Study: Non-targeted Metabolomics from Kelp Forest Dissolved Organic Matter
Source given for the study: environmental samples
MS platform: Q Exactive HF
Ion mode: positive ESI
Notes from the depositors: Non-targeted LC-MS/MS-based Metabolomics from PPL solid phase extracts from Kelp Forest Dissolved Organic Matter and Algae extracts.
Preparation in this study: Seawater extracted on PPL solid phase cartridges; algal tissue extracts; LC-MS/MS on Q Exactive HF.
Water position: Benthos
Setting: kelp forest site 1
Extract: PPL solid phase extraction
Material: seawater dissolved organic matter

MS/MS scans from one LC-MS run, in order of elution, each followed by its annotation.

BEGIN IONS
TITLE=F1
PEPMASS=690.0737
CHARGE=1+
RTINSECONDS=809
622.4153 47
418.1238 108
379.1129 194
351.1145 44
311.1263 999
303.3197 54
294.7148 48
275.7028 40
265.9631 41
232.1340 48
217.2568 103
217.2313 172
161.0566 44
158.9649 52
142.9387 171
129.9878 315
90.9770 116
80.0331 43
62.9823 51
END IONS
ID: Unassigned.

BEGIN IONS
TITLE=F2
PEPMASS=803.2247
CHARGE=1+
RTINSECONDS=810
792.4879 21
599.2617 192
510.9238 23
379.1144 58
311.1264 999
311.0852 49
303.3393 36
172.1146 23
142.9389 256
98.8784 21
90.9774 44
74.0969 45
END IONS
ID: Not annotated.

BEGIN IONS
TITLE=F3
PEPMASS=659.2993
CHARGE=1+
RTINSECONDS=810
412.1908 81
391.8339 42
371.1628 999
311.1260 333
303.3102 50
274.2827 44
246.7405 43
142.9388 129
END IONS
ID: No annotation.

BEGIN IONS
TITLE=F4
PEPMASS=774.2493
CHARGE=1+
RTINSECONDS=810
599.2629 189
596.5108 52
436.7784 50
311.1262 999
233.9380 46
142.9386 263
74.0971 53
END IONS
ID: Not annotated.

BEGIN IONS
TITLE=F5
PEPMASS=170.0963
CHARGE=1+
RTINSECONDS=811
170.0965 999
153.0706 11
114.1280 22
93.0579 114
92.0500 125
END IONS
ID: The ion is C12H12N+.
Peaks:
  92.0500 C6H6N+ (C6H6 lost)
  93.0579 C6H7N+•
  153.0706 C12H9+ (NH3 lost)
  170.0965 precursor

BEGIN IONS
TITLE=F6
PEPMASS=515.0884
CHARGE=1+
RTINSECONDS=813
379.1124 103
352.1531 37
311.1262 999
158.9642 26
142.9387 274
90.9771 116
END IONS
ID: No confident match or formula.

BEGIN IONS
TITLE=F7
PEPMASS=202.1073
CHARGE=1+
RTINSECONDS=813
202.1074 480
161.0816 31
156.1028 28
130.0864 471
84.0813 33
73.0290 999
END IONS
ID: The ion is C9H16NO4+.
Peaks:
  73.0290 C3H5O2+
  130.0864 C6H12NO2+ (C3H4O2 lost)
  202.1074 precursor

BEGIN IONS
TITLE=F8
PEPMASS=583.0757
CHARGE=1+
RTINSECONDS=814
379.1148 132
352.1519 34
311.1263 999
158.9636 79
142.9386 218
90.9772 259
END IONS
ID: No confident match or formula.
